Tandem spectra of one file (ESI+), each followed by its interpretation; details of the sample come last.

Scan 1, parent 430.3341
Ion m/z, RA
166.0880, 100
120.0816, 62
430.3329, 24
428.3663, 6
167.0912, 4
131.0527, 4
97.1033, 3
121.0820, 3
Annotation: Ion C27H44NO3+, likely [M+H]+ of C27H43NO3; structure open. Class: Carboxylic acids and derivatives. Confidence 0.95. Elutes at 10.5 min.
Assigned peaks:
120.0816: C8H10N+
166.0880: C9H12NO2+
430.3329: C27H44NO3+ precursor

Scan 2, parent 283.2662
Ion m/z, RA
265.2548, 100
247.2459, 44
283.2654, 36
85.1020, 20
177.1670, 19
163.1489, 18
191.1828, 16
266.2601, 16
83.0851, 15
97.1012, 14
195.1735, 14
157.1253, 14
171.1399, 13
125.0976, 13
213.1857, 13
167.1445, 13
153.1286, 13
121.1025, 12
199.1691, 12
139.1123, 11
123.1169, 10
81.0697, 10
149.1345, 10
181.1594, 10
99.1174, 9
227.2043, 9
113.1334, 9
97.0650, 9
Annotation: The ion is C18H35O2+. Confidence 1.00. Elutes at 10.5 min.
Assigned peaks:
81.0697: C6H9+
83.0851: C6H11+
85.1020: C6H13+
97.0650: C6H9O+
97.1012: C7H13+
99.1174: C7H15+
113.1334: C8H17+
121.1025: C9H13+
123.1169: C9H15+
125.0976: C8H13O+
139.1123: C9H15O+
149.1345: C11H17+
153.1286: C10H17O+
167.1445: C11H19O+
171.1399: C10H19O2+
181.1594: C12H21O+
199.1691: C12H23O2+ (C6H12 lost)
213.1857: C13H25O2+ (C5H10 lost)
227.2043: C14H27O2+ (C4H8 lost)
247.2459: C18H31+ (2 H2O lost)
265.2548: C18H33O+ (H2O lost)
283.2654: C18H35O2+ precursor

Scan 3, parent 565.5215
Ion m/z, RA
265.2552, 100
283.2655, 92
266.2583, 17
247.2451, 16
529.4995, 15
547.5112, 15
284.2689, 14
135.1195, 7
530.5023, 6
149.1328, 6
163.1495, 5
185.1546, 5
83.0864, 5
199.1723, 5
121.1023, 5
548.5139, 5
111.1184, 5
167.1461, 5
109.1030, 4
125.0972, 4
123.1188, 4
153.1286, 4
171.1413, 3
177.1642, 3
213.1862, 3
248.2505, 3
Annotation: The ion is C36H69O4+. Class: Fatty Acyls. Confidence 1.00. Elutes at 10.5 min.
Assigned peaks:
83.0864: C6H11+
109.1030: C8H13+
111.1184: C8H15+
121.1023: C9H13+
149.1328: C11H17+
163.1495: C12H19+
185.1546: C11H21O2+
199.1723: C12H23O2+
247.2451: C18H31+
265.2552: C18H33O+
283.2655: C18H35O2+
529.4995: C36H65O2+ (2 H2O lost)
547.5112: C36H67O3+ (H2O lost)

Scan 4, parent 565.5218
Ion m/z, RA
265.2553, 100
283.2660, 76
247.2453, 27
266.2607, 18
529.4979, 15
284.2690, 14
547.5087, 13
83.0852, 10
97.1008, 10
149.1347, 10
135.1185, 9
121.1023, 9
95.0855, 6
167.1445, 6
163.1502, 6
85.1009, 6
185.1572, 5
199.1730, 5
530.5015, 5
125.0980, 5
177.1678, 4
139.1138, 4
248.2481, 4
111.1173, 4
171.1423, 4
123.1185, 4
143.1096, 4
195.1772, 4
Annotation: The ion is C36H69O4+. Class: Fatty Acyls. Confidence 1.00. Elutes at 10.5 min.
Assigned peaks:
83.0852: C6H11+
85.1009: C6H13+
95.0855: C7H11+
97.1008: C7H13+
121.1023: C9H13+
125.0980: C8H13O+
135.1185: C10H15+
139.1138: C9H15O+
149.1347: C11H17+
163.1502: C12H19+
167.1445: C11H19O+
247.2453: C18H31+
265.2553: C18H33O+
283.2660: C18H35O2+
529.4979: C36H65O2+ (2 H2O lost)
547.5087: C36H67O3+ (H2O lost)

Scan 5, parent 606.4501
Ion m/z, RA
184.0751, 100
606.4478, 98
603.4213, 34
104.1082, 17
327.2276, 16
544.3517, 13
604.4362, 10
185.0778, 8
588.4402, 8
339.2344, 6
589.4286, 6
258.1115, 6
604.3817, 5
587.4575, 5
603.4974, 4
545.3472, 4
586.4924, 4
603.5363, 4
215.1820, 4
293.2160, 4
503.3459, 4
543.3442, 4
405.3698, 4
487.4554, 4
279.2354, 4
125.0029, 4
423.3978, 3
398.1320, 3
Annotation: Level 3: LPC 24:1 | C32H64NO7P | [M+H]+. The chain is known only by its carbons and double bonds. Elutes at 10.6 min.
Assigned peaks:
104.1082: C5H14NO+
215.1820: C16H23+
339.2344: C16H36O5P+
588.4402: C32H63NO6P+ (H2O lost)
589.4286: C32H62O7P+ (NH3 lost)
606.4478: C32H65NO7P+ precursor

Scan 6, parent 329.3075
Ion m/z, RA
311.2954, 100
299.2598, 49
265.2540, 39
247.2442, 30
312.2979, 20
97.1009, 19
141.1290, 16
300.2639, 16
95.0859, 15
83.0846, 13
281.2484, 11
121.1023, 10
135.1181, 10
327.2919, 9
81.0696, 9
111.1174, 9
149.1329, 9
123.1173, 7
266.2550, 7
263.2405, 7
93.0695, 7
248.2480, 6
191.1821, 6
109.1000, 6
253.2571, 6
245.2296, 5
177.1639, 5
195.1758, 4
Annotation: Ion C20H41O3+, likely [M+H]+ of C20H40O3; structure open. Class: Fatty Acyls. Confidence 0.97. Elutes at 10.6 min.
Assigned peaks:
81.0696: C6H9+
83.0846: C6H11+
93.0695: C7H9+
95.0859: C7H11+
97.1009: C7H13+
111.1174: C8H15+
121.1023: C9H13+
123.1173: C9H15+
135.1181: C10H15+
141.1290: C9H17O+
149.1329: C11H17+
177.1639: C13H21+
245.2296: C18H29+ (C2H12O3 lost)
247.2442: C18H31+ (C2H10O3 lost)
263.2405: C18H31O+ (C2H10O2 lost)
265.2540: C18H33O+ (C2H8O2 lost)
281.2484: C18H33O2+ (C2H8O lost)
299.2598: C18H35O3+ (C2H6 lost)
311.2954: C20H39O2+ (H2O lost)

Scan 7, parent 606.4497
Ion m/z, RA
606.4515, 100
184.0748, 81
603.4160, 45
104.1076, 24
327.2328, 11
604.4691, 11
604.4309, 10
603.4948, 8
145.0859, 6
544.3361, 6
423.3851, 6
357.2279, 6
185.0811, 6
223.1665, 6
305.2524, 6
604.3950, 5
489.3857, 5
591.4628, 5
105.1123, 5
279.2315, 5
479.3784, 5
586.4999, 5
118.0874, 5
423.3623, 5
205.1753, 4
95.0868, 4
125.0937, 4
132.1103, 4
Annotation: Lipid: LPC 24:1 (C32H64NO7P, [M+H]+). Elutes at 10.6 min.
Assigned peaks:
95.0868: C7H11+
104.1076: C5H14NO+
118.0874: C5H12NO2+
145.0859: C7H13O3+
184.0748: C5H15NO4P+
279.2315: C18H31O2+
305.2524: C20H33O2+
423.3851: C27H51O3+
606.4515: C32H65NO7P+ precursor

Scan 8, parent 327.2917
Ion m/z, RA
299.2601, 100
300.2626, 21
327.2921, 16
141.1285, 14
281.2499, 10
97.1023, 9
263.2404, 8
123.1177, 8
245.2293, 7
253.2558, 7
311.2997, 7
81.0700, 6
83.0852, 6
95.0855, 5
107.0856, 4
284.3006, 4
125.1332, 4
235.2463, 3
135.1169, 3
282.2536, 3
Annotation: Ion C20H39O3+, likely [M+H]+ of C20H38O3; structure open. Confidence 0.98. Elutes at 10.6 min.
Assigned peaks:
81.0700: C6H9+
83.0852: C6H11+
95.0855: C7H11+
97.1023: C7H13+
107.0856: C8H11+
123.1177: C9H15+
141.1285: C9H17O+
245.2293: C18H29+ (C2H10O3 lost)
253.2558: C17H33O+ (C3H6O2 lost)
263.2404: C18H31O+ (C2H8O2 lost)
281.2499: C18H33O2+ (C2H6O lost)
299.2601: C18H35O3+ (C2H4 lost)
327.2921: C20H39O3+ precursor
Structure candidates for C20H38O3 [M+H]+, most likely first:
ethyl 10-oxooctadecanoate, CCCCCCCCC(=O)CCCCCCCCC(=O)OCC 25%
something else 75%

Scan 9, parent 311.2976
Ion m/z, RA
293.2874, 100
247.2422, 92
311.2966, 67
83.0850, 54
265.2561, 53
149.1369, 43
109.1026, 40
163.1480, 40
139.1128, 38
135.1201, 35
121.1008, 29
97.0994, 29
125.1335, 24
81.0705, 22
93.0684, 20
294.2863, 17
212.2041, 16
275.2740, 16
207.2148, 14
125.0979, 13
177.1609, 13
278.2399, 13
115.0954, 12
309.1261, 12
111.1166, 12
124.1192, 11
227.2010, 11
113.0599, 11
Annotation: The ion is C20H39O2+. Confidence 0.98. Elutes at 10.6 min.
Assigned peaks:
81.0705: C6H9+
83.0850: C6H11+
109.1026: C8H13+
111.1166: C8H15+
113.0599: C6H9O2+
121.1008: C9H13+
125.0979: C8H13O+
125.1335: C9H17+
139.1128: C9H15O+
163.1480: C12H19+
227.2010: C14H27O2+ (C6H12 lost)
247.2422: C18H31+ (C2H8O2 lost)
265.2561: C18H33O+ (C2H6O lost)
275.2740: C20H35+ (2 H2O lost)
293.2874: C20H37O+ (H2O lost)
311.2966: C20H39O2+ precursor

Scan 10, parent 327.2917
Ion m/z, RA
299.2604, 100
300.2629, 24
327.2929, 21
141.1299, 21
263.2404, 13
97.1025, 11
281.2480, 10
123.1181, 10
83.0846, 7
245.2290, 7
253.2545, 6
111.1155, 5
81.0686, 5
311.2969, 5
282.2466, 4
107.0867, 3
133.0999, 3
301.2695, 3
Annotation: Ion C20H39O3+, likely [M+H]+ of C20H38O3; structure open. Confidence 0.98. Elutes at 10.6 min.
Assigned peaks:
83.0846: C6H11+
97.1025: C7H13+
123.1181: C9H15+
141.1299: C9H17O+
245.2290: C18H29+ (C2H10O3 lost)
253.2545: C17H33O+ (C3H6O2 lost)
263.2404: C18H31O+ (C2H8O2 lost)
281.2480: C18H33O2+ (C2H6O lost)
299.2604: C18H35O3+ (C2H4 lost)
327.2929: C20H39O3+ precursor
Structure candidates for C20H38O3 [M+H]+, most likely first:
ethyl 10-oxooctadecanoate, CCCCCCCCC(=O)CCCCCCCCC(=O)OCC 25%
something else 75%

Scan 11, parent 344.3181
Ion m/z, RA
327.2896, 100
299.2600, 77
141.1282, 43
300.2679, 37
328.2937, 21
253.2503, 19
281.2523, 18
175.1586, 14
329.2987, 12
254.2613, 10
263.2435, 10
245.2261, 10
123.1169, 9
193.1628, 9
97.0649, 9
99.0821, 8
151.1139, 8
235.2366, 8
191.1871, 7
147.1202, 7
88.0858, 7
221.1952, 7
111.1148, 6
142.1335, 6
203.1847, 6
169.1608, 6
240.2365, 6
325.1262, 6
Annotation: Ion C20H42NO3+, likely [M+NH4]+ of C20H38O3; structure open. Class: Fatty Acyls. Confidence 0.93. Elutes at 10.7 min.
Assigned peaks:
97.0649: C6H9O+
99.0821: C6H11O+
123.1169: C9H15+
141.1282: C9H17O+
151.1139: C10H15O+
169.1608: C11H21O+
245.2261: C18H29+ (C2H13NO3 lost)
281.2523: C18H33O2+ (C2H9NO lost)
299.2600: C18H35O3+ (C2H7N lost)
327.2896: C20H39O3+ (NH3 lost)
Structure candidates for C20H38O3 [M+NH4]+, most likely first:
ethyl 10-oxooctadecanoate, CCCCCCCCC(=O)CCCCCCCCC(=O)OCC 15%
something else 85%

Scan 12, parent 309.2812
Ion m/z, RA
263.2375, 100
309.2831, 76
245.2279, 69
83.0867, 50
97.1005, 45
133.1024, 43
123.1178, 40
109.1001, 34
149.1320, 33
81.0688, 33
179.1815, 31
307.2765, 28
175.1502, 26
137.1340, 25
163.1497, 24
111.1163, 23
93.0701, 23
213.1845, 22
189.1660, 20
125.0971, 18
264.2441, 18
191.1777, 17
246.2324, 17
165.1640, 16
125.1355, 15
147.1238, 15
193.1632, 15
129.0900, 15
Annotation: Level 3: C20H36O2 | [M+H]+ | FA 18:2 ethyl ester or isomer. Compound class: fatty acid ester. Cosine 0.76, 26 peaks. Elutes at 11.7 min.
Assigned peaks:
81.0688: C6H9+
83.0867: C6H11+
93.0701: C7H9+
97.1005: C7H13+
111.1163: C8H15+
123.1178: C9H15+
125.0971: C8H13O+
133.1024: C10H13+
137.1340: C10H17+
149.1320: C11H17+
163.1497: C12H19+
165.1640: C12H21+
179.1815: C13H23+
213.1845: C13H25O2+ (C7H12 lost)
245.2279: C18H29+ (C2H8O2 lost)
263.2375: C18H31O+ (C2H6O lost)
309.2831: C20H37O2+ precursor

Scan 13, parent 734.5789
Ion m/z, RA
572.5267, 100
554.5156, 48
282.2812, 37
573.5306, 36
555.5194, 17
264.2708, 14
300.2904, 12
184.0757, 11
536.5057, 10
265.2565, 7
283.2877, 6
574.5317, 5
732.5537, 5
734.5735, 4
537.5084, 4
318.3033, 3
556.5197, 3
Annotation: Ion C40H80NO10+, likely [M+H]+ of C40H79NO10; structure open. Class: Sphingolipids. Confidence 0.99. Elutes at 11.8 min.
Assigned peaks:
184.0757: C12H10NO+
264.2708: C18H34N+
265.2565: C18H33O+
282.2812: C18H36NO+
300.2904: C18H38NO2+
536.5057: C34H66NO3+
554.5156: C34H68NO4+
572.5267: C34H70NO5+

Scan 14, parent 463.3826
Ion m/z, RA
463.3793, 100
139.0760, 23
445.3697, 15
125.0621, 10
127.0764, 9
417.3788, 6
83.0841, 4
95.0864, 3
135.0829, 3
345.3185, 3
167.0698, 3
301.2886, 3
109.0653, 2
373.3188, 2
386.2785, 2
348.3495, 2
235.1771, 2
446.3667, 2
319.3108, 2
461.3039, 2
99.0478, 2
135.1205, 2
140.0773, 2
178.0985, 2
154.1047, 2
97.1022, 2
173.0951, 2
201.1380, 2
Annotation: Best ion formula, uncertain: C29H51O4+. Confidence 0.58. Elutes at 11.8 min.
Assigned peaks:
95.0864: C7H11+
97.1022: C7H13+
109.0653: C7H9O+
125.0621: C7H9O2+
127.0764: C7H11O2+
135.0829: C9H11O+
139.0760: C8H11O2+
167.0698: C9H11O3+
301.2886: C22H37+
345.3185: C24H41O+
417.3788: C28H49O2+ (CH2O2 lost)
445.3697: C29H49O3+ (H2O lost)
463.3793: C29H51O4+ precursor

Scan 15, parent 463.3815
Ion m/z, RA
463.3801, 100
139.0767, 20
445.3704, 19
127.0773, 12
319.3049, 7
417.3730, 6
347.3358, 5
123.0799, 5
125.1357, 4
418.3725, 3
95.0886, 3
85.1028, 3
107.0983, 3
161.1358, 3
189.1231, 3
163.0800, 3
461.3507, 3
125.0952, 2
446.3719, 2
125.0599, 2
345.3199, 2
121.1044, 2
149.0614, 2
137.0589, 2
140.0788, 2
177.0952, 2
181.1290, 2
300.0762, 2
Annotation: Best ion formula, uncertain: C29H51O4+. Confidence 0.87. Elutes at 11.8 min.
Assigned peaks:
85.1028: C6H13+
123.0799: C8H11O+
125.0599: C7H9O2+
125.0952: C8H13O+
127.0773: C7H11O2+
139.0767: C8H11O2+
149.0614: C9H9O2+
319.3049: C22H39O+
345.3199: C24H41O+
347.3358: C24H43O+
417.3730: C28H49O2+ (CH2O2 lost)
445.3704: C29H49O3+ (H2O lost)
463.3801: C29H51O4+ precursor

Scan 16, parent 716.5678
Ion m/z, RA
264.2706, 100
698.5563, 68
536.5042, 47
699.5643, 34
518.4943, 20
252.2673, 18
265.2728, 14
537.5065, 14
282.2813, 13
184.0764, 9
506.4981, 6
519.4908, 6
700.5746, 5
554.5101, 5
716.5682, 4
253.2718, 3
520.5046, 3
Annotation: Ion C40H78NO9+, likely [M+H]+ of C40H77NO9; structure open. Class: Sphingolipids. Confidence 0.96. Elutes at 12.3 min.
Assigned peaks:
184.0764: C12H10NO+
264.2706: C18H34N+
282.2813: C18H36NO+
506.4981: C33H64NO2+
518.4943: C34H64NO2+
519.4908: C38H63+
536.5042: C34H66NO3+
698.5563: C40H76NO8+ (H2O lost)
716.5682: C40H78NO9+ precursor

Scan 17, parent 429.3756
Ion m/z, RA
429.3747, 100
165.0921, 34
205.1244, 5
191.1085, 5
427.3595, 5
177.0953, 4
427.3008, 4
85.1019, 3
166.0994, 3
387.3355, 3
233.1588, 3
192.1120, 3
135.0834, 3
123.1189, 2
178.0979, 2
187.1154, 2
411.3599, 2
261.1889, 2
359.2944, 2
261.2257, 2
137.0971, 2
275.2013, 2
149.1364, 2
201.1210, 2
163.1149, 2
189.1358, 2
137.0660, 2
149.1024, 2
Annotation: The ion is C29H49O2+. Confidence 0.98. Elutes at 12.7 min.
Assigned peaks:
85.1019: C6H13+
123.1189: C9H15+
137.0971: C9H13O+
165.0921: C10H13O2+
191.1085: C12H15O2+
205.1244: C13H17O2+
261.1889: C17H25O2+
261.2257: C18H29O+
275.2013: C18H27O2+
359.2944: C24H39O2+ (C5H10 lost)
429.3747: C29H49O2+ precursor

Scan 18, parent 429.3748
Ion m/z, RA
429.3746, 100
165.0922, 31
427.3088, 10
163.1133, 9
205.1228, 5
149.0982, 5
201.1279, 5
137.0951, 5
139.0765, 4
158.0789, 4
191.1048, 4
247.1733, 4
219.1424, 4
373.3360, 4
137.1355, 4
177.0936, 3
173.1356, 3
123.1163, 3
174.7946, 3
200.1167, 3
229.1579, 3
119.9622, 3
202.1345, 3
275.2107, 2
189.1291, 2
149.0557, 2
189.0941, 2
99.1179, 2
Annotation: The ion is C29H49O2+. Confidence 0.96. Elutes at 12.7 min.
Assigned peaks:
99.1179: C7H15+
123.1163: C9H15+
139.0765: C8H11O2+
149.0982: C10H13O+
163.1133: C11H15O+
165.0922: C10H13O2+
177.0936: C11H13O2+
189.0941: C12H13O2+
189.1291: C13H17O+
201.1279: C14H17O+
205.1228: C13H17O2+
229.1579: C16H21O+
247.1733: C16H23O2+
429.3746: C29H49O2+ precursor

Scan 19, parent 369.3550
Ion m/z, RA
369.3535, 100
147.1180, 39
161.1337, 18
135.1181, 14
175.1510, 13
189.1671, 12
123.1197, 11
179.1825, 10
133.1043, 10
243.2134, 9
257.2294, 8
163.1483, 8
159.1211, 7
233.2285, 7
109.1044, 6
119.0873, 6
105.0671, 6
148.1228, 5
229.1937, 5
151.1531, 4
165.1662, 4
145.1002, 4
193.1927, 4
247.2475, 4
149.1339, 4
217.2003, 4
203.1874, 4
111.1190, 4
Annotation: The ion is C27H45+. Class: Steroids and steroid derivatives. Confidence 0.90. Elutes at 13.3 min.
Assigned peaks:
111.1190: C8H15+
119.0873: C9H11+
135.1181: C10H15+
147.1180: C11H15+
149.1339: C11H17+
161.1337: C12H17+
163.1483: C12H19+
165.1662: C12H21+
175.1510: C13H19+
179.1825: C13H23+
233.2285: C17H29+
243.2134: C18H27+
257.2294: C19H29+
369.3535: C27H45+ precursor

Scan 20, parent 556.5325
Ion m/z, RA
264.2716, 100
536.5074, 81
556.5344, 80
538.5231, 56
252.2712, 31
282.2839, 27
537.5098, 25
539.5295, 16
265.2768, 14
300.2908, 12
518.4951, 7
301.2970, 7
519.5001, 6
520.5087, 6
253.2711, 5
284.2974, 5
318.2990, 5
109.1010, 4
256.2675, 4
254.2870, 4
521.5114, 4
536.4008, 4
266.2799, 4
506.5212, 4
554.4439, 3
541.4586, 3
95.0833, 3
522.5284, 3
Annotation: The ion is C34H70NO4+. Class: Sphingolipids. Confidence 1.00. Elutes at 13.3 min.
Assigned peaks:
109.1010: C8H13+
252.2712: C17H34N+
254.2870: C17H36N+
256.2675: C16H34NO+
264.2716: C18H34N+
282.2839: C18H36NO+
284.2974: C18H38NO+
300.2908: C18H38NO2+
318.2990: C18H40NO3+
520.5087: C34H66NO2+ (2 H2O lost)
538.5231: C34H68NO3+ (H2O lost)
556.5344: C34H70NO4+ precursor

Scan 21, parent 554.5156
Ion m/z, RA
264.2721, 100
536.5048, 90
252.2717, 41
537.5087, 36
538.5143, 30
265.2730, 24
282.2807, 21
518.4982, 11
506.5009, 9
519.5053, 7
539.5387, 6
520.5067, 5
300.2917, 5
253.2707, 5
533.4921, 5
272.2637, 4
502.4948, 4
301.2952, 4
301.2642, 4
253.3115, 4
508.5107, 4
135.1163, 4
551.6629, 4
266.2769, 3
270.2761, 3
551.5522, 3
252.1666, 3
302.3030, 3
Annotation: Ion C34H68NO4+, likely [M+H]+ of C34H67NO4; structure open. Class: Organooxygen compounds. Confidence 0.97. Elutes at 13.3 min.
Assigned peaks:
252.2717: C17H34N+
264.2721: C18H34N+
282.2807: C18H36NO+
300.2917: C18H38NO2+
506.5009: C33H64NO2+ (CH4O2 lost)
518.4982: C34H64NO2+ (2 H2O lost)
536.5048: C34H66NO3+ (H2O lost)

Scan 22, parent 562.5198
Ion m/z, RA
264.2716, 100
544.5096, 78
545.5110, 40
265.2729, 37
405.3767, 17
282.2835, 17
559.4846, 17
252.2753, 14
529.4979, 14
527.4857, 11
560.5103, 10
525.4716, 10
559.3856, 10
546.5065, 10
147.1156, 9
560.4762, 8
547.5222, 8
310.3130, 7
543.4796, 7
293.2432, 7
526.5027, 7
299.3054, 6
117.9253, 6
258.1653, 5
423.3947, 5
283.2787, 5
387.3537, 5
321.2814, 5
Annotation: ceramide; Cer 18:1;O2/18:2; C36H67NO3; [M+H]+. Double-bond positions are not determined. Elutes at 13.3 min.
Assigned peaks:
264.2716: C18H34N+
282.2835: C18H36NO+
310.3130: C20H40NO+
321.2814: C21H37O2+
405.3767: C27H49O2+
526.5027: C36H64NO+ (2 H2O lost)
527.4857: C36H63O2+ (H2O + NH3 lost)
544.5096: C36H66NO2+ (H2O lost)

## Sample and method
Organism or sample type: Mus musculus
Instrument: maXis
Preparation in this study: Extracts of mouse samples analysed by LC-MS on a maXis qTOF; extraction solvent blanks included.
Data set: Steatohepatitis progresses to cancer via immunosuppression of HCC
